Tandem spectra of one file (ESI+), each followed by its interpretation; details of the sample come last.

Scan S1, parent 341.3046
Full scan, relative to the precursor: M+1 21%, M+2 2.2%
341.3041;100 C21H41O3+ precursor
57.0707;38 C4H9+
71.0862;19 C5H11+
95.0859;15 C7H11+
81.0705;11 C6H9+
57.0344;9 C3H5O+
85.1015;8 C6H13+
69.0704;8 C5H9+
67.0548;8 C5H7+
55.0549;6 C4H7+
Call: Ion formula C21H41O3+; adduct and structure open. Likely class: Glycerolipids. RT 177 s. Collision energy 40.

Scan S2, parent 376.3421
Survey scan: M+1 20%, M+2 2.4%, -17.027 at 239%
341.3048;100 C21H41O3+ (H2O + NH3 lost)
57.0705;44 C4H9+
71.0863;33 C5H11+
95.0858;31 C7H11+
81.0703;27 C6H9+
267.2677;26 C18H35O+
88.1125;21
85.1018;20 C6H13+
60.0814;20
109.1014;16 C8H13+
Call: Ion formula C21H46NO4+; adduct and structure open. Likely class: Glycerolipids. RT 177 s. Collision energy 40.

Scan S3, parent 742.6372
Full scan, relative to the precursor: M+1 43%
441.3370;100 C29H45O3+
101.0408;95
157.0665;39
57.0707;27 C4H9+
341.3044;24 C21H41O3+
707.5996;20 C47H79O4+ (H2O + NH3 lost)
57.0344;19 C3H5O+
71.0863;18 C5H11+
81.0705;18 C6H9+
95.0861;16 C7H11+
Call: diacylglycerol; DG 18:0_26:6; C47H80O5; [M+NH4]+. RT 177 s. Collision energy 40.

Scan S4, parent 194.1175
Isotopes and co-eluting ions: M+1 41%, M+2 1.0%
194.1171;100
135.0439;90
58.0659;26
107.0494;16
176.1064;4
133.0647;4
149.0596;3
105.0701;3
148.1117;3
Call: Unknown. RT 179 s. Collision energy 40.

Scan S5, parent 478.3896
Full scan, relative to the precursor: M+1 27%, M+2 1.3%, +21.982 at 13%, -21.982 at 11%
88.1126;100 C5H14N+
102.1279;6 C6H16N+
60.0815;3
71.0859;3
88.0763;3
330.8781;3
327.6616;3
Call: Best ion formula, uncertain: C29H52NO4+. RT 181 s. Collision energy 40.

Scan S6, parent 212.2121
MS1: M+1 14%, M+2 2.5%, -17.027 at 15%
212.2121;100 C12H26N3+ precursor
98.0967;62 C6H12N+
167.1542;53 C10H19N2+ (C2H7N lost)
126.1276;51 C8H16N+ (C4H10N2 lost)
96.0811;36 C6H10N+
141.1383;30 C8H17N2+ (C4H9N lost)
72.0815;26 C4H10N+
124.1119;24 C8H14N+ (C4H12N2 lost)
100.1125;22 C6H14N+
70.0657;21 C4H8N+
Call: Ion formula C12H26N3+; adduct and structure open. This ion alone may not settle the call. RT 182 s. Collision energy 40.

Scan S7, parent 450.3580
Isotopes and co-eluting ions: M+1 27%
60.0816;100 C3H10N+
149.0232;11 C8H5O3+
88.1125;8 C5H14N+
90.9701;2
Call: Best ion formula, uncertain: C27H48NO4+. RT 182 s. Collision energy 40.

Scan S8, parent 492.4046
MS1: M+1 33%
102.1281;100
85.1017;23 C6H13+
88.1128;9
57.0706;4 C4H9+
60.0817;3
Call: Best ion formula, uncertain: C30H54NO4+. RT 182 s. Collision energy 40.

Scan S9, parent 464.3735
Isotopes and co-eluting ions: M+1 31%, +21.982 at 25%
74.0971;100 C4H12N+
88.1128;22 C5H14N+
102.1280;12 C6H16N+
171.1379;9 C10H19O2+
60.0816;8 C3H10N+
86.0968;7 C5H12N+
57.0707;6 C4H9+
464.3781;5 C28H50NO4+ precursor
281.2055;5
462.7383;4
Call: Best ion formula, uncertain: C28H50NO4+. RT 183 s. Collision energy 40.

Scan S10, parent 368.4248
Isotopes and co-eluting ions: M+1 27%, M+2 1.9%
368.4243;100 C25H54N+ precursor
60.0815;7 C3H10N+
57.0705;6 C4H9+
200.2367;4
71.0861;4 C5H11+
88.1126;2 C5H14N+
343.1434;2
115.0355;2
354.3925;2
102.1273;2 C6H16N+
Call: Ion formula C25H54N+; adduct and structure open. Likely class: Organonitrogen compounds. RT 185 s. Collision energy 40.

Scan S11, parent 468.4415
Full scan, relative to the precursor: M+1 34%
468.4394;100 C29H58NO3+ precursor
311.2938;45 C20H39O2+
368.3516;33 C23H46NO2+
102.0917;30 C5H12NO+
62.0609;14 C2H8NO+
84.0813;11 C5H10N+
85.0654;11 C5H9O+
57.0707;10 C4H9+
81.0705;6 C6H9+
95.0861;4 C7H11+
Call: Ion C29H58NO3+, likely [M+H]+ of C29H57NO3; structure open. RT 187 s. Collision energy 40.
Structure candidates for C29H57NO3 [M+H]+, most likely first: CCCCCCCCCCCCCCCCCC(=O)OCCN1C(C)(C)CC(O)CC1(C)C 0.49; not listed 0.51

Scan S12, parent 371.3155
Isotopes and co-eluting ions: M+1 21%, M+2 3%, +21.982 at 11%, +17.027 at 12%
129.0546;100 C6H9O3+
101.0601;89 C5H9O2+
111.0443;89 C6H7O2+
147.0652;65 C6H11O4+
55.0551;40 C4H7+
57.0707;25 C4H9+ (*CCCC)
71.0863;25 C5H11+
83.0498;23 C5H7O+
89.0602;16
268.2634;10
Call: C22H42O4, seen as [M+H]+. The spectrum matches Di(2-ethylhexyl) adipate, CCCCC(CC)COC(=O)CCCCC(=O)OCC(CC)CCCC (MSI level 2). Belongs to Lipids and lipid-like molecules / Fatty Acyls. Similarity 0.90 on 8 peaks. RT 187 s. Collision energy 40.

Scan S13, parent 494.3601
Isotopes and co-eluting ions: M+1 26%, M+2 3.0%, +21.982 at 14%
322.3463;100 C22H44N+
494.3589;85 C25H53NO6P+ precursor
340.3567;51 C22H46NO+
476.3469;38
84.0813;23 C5H10N+
88.1124;20 C5H14N+
69.0707;8 C5H9+
155.0105;8 C3H8O5P+
98.9844;7 H4O4P+
122.0806;7 C4H12NO3+
Call: Lipid LPE O-20:1 (C25H52NO6P, [M+H]+); chains and positions are not fixed. RT 189 s. Collision energy 40.

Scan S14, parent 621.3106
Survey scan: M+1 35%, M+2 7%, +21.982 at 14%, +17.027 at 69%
223.0513;100
509.1837;84
57.0707;59 C4H9+
621.3095;52 C33H51O7P2+ precursor
279.1136;41
147.1166;31 C11H15+
335.1759;29 C12H33O6P2+
565.2468;25 C29H43O7P2+ (C4H8 lost)
271.2047;24
215.1426;19 C15H19O+
Call: Ion C33H51O7P2+, likely [M+H]+ of C33H50O7P2; structure open. RT 193 s. Collision energy 40.
Structure candidates for C33H50O7P2 [M+H]+, most likely first: CC(C)(C)c1ccc(OP2OCC3(CO2)COP(=O)(Oc2ccc(C(C)(C)C)cc2C(C)(C)C)OC3)c(C(C)(C)C)c1 0.30; not listed 0.70

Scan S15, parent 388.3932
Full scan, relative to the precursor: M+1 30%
388.3929;100 C27H50N+ precursor
91.0547;66 C7H7+
58.0660;28 C3H8N+
119.0857;28 C9H11+
296.3319;15 C20H42N+ (C7H8 lost)
88.1129;11 C5H14N+
89.0602;7
133.0857;6
371.2288;5
60.0815;4 C3H10N+
Call: Ion formula C27H50N+; adduct and structure open. Likely class: Benzene and substituted derivatives. RT 196 s. Collision energy 40.

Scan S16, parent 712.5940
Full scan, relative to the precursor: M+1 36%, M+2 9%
89.0601;100
57.0707;39 C4H9+
133.0855;36
71.0862;28 C5H11+
85.1017;27 C6H13+
177.1109;15
712.5939;13 C38H82NO10+ precursor
415.2504;11
273.2419;8 C16H33O3+
688.6604;8
Call: Ion C38H82NO10+, likely [M+NH4]+ of C38H78O10; structure open. Likely class: Organooxygen compounds. RT 206 s. Collision energy 40.
Structure candidates for C38H78O10 [M+NH4]+, most likely first: CCCCCCCCCCCCCCCCCCCCOCCOCCOCCOCCOCCOCCOCCOCCOCCO (in silico) 0.14; CCCCCCCCCCCCCCCCCCOCCOCCOCCOCCOCCOCCOCCOCCOCCOCC 0.05; CCCCCCCCCCCCCCCCCCOCC(C)OCC(C)OCCOCCOCCOCCOCCOCCOCCO (in silico) 0.03; not listed 0.78

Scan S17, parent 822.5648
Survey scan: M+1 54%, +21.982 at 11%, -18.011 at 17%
184.0730;100 C5H15NO4P+
86.0970;29 C5H12N+
124.9998;21 C2H6O4P+
60.0816;5 C3H10N+
98.9842;4
71.0735;3
804.5473;2
Call: Ion C46H81NO9P+, likely [M+H]+ of C46H80NO9P; structure open. Likely class: Glycerophospholipids. RT 207 s. Collision energy 40.

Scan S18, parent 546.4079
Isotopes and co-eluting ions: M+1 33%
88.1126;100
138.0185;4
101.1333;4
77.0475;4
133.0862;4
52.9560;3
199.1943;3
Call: Not annotated. RT 207 s. Collision energy 40.

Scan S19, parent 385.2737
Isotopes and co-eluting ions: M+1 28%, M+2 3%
385.2724;100 C25H37O3+ precursor
67.0550;84 C5H7+
91.0548;84 C7H7+
79.0548;78 C6H7+
93.0704;56 C7H9+
81.0705;44 C6H9+
105.0702;33 C8H9+
95.0860;30 C7H11+
131.0854;29 C10H11+
117.0700;27 C9H9+
Call: Ion formula C25H37O3+; adduct and structure open. RT 210 s. Collision energy 40.

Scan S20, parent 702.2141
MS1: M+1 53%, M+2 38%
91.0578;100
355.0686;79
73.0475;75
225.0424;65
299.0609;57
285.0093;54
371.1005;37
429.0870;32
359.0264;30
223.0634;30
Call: No annotation. RT 212 s. Collision energy 40.

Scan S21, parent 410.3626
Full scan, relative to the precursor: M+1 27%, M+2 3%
72.0451;100 C3H6NO+
154.1224;33 C9H16NO+
90.0553;4
62.0608;4
172.1333;3
55.0550;3
83.0860;2
Call: Ion C25H48NO3+, likely [M+H]+ of C25H47NO3; structure open. RT 213 s. Collision energy 40.

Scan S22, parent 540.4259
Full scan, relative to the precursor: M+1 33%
540.4246;100 C31H58NO6+ precursor
340.3202;83 C21H42NO2+
283.2625;73 C18H35O2+
102.0917;63 C5H12NO+
81.0705;37 C6H9+
123.1169;31 C9H15+
84.0813;22 C5H10N+
57.0708;12 C4H9+
95.0860;9 C7H11+
67.0550;9 C5H7+
Call: Ion formula C31H58NO6+; adduct and structure open. RT 214 s. Collision energy 40.

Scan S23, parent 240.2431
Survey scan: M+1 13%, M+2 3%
240.2428;100 C14H30N3+ precursor
126.1277;76 C8H16N+
100.1123;59 C6H14N+
167.1541;50 C10H19N2+ (C4H11N lost)
58.0660;33 C3H8N+
141.1386;27 C8H17N2+ (C6H13N lost)
98.0970;27 C6H12N+
96.0812;27 C6H10N+
72.0814;20 C4H10N+
70.0658;18 C4H8N+
Call: Ion formula C14H30N3+; adduct and structure open. RT 216 s. Collision energy 40.

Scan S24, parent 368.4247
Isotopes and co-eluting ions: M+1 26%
368.4244;100 C25H54N+ precursor
60.0815;8 C3H10N+
57.0706;6 C4H9+
200.2373;4 C13H30N+
88.1125;2 C5H14N+
85.1012;2 C6H13+
180.9076;2
113.8387;2
71.0861;1 C5H11+
200.1708;1
Call: Ion formula C25H54N+; adduct and structure open. Likely class: Organonitrogen compounds. RT 217 s. Collision energy 40.

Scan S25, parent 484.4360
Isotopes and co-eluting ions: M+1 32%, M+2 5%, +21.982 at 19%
85.0289;100 C4H5O2+
484.4334;63 C29H58NO4+ precursor
89.0602;14
88.1125;11 C5H14N+
60.0815;10 C3H10N+
133.0860;9
57.0708;6 C4H9+
327.2009;6
177.1120;4
425.3651;4
Call: Lipid: CAR 22:0 (C29H57NO4, [M+H]+). RT 217 s. Collision energy 40.

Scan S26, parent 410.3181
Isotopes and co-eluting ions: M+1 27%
151.0752;100 C9H11O2+
410.3169;64 C28H42O2+ precursor
191.1065;39 C12H15O2+
81.0705;38 C6H9+
189.0910;29 C12H13O2+
150.0674;27 C9H10O2+•
95.0861;17 C7H11+
69.0706;16 C5H9+
109.1014;16 C8H13+
163.0745;12
Call: Formula only (level 4): ion C28H42O2+; adduct uncertain. RT 224 s. Collision energy 40.

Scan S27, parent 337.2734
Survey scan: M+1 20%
337.2727;100 C21H37O3+ precursor
81.0705;49 C6H9+
67.0550;39 C5H7+
95.0859;33 C7H11+
69.0706;26 C5H9+
55.0551;16 C4H7+
93.0704;12 C7H9+
79.0547;11 C6H7+
83.0860;11 C6H11+
57.0342;10 C3H5O+
Call: Ion formula C21H37O3+; adduct and structure open. RT 229 s. Collision energy 40.

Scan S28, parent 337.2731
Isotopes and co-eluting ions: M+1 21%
337.2729;100 C21H37O3+ precursor
67.0550;45 C5H7+
81.0705;40 C6H9+
95.0860;31 C7H11+
69.0707;23 C5H9+
55.0551;21 C4H7+
93.0703;13 C7H9+
79.0547;12 C6H7+
83.0860;11 C6H11+
109.1014;10 C8H13+
Call: Ion formula C21H37O3+; adduct and structure open. RT 251 s. Collision energy 40.

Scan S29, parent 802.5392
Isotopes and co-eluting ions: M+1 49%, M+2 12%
184.0730;100 C5H15NO4P+
86.0970;29 C5H12N+
124.9999;21 C2H6O4P+
60.0816;6 C3H10N+
98.9845;5 H4O4P+
71.0737;5
Call: PC 38:8, C46H76NO8P, [M+H]+; phosphatidylcholine by its class-specific fragments. Only the total of carbons and double bonds is known. RT 253 s. Collision energy 40.

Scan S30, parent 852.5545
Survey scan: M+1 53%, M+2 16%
184.0730;100 C5H15NO4P+
86.0969;29 C5H12N+
124.9998;23 C2H6O4P+
60.0816;6 C3H10N+
98.9846;4 H4O4P+
71.0736;4
Call: PC 42:11, C50H78NO8P, [M+H]+; phosphatidylcholine by its class-specific fragments. RT 254 s. Collision energy 40.

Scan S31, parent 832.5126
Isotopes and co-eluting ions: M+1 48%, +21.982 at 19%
647.5024;100
91.0547;59 C7H7+
184.0728;43
67.0550;38 C5H7+
81.0705;34 C6H9+
79.0549;24 C6H7+
105.0701;22 C8H9+
361.2729;21 C23H37O3+
95.0858;20 C7H11+
93.0704;19 C7H9+
Call: PS 40:8, C46H74NO10P, [M+H]+; phosphatidylserine by its class-specific fragments. RT 257 s. Collision energy 40.

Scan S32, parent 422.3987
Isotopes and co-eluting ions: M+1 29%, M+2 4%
340.3202;100 C21H42NO2+ (C6H10 lost)
102.0916;55 C5H12NO+
283.2622;52
422.3980;21 C27H52NO2+ precursor
84.0813;18 C5H10N+
57.0707;8 C4H9+
71.0861;4
81.0704;3
95.0861;2
67.0549;2
Call: Ion formula C27H52NO2+; adduct and structure open. RT 260 s. Collision energy 40.

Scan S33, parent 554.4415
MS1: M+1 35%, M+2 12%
340.3201;100 C21H42NO2+
554.4402;99 C32H60NO6+ precursor
283.2626;85 C18H35O2+
102.0917;75 C5H12NO+
81.0705;39 C6H9+
123.1169;29 C9H15+
84.0812;27 C5H10N+
216.1233;15 C10H18NO4+
57.0707;13 C4H9+
115.0390;12 C5H7O3+
Call: Ion formula C32H60NO6+; adduct and structure open. Likely class: Fatty Acyls. RT 261 s. Collision energy 40.

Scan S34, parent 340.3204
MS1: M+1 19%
340.3201;100 C21H42NO2+ precursor
102.0916;64 C5H12NO+
283.2624;54 C18H35O2+ (C3H7N lost)
84.0813;23 C5H10N+
57.0707;11 C4H9+
71.0862;5 C5H11+
58.0660;3 C3H8N+
95.0859;3 C7H11+
81.0704;3 C6H9+
67.0550;2
Call: Ion formula C21H42NO2+; adduct and structure open. RT 263 s. Collision energy 40.

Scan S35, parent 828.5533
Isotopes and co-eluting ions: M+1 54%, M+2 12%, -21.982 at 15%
184.0730;100 C5H15NO4P+
86.0970;30 C5H12N+
124.9998;21 C2H6O4P+
60.0816;6 C3H10N+
71.0737;4
98.9846;4 H4O4P+
104.1072;2
Call: [M+H]+ of PC 40:9, C48H78NO8P (rule-based lipid annotation). Only the total of carbons and double bonds is known. RT 264 s. Collision energy 40.

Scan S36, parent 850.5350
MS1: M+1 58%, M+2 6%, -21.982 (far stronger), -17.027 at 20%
184.0731;100
86.0969;70 C5H12N+
667.4695;55
791.4590;30
146.9817;28 C2H5NaO4P+
125.0001;20
71.0736;15
91.0548;13 C7H7+
850.5312;12 C48H78NNaO8P+ precursor
79.0547;10 C6H7+
Call: Ion formula C48H78NNaO8P+; adduct and structure open. Likely class: Glycerophospholipids. RT 267 s. Collision energy 40.

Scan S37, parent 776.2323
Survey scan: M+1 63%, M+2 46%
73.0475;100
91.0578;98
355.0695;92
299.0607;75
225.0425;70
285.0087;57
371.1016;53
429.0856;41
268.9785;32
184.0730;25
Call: No annotation. RT 268 s. Collision energy 40.

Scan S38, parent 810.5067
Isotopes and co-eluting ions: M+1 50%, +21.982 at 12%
91.0547;100 C7H7+
669.4860;93
67.0550;61 C5H7+
79.0549;53 C6H7+
385.2736;46
184.0730;46 C5H15NO4P+
93.0702;43 C7H9+
105.0699;42 C8H9+
131.0854;31 C10H11+
81.0704;29 C6H9+
Call: Ion formula C47H73NO8P+; adduct and structure open. Likely class: Glycerophospholipids. RT 269 s. Collision energy 40.

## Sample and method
Species: Mus musculus
MS platform: Thermo Q Exactive Plus Orbitrap
Genotype: Fgf21 floxed control (wild type)
Material: heart
Method: positive ion mode, reversed phase C18
Time: 2 weeks post-surgery
Treatment: sham surgery (control)
This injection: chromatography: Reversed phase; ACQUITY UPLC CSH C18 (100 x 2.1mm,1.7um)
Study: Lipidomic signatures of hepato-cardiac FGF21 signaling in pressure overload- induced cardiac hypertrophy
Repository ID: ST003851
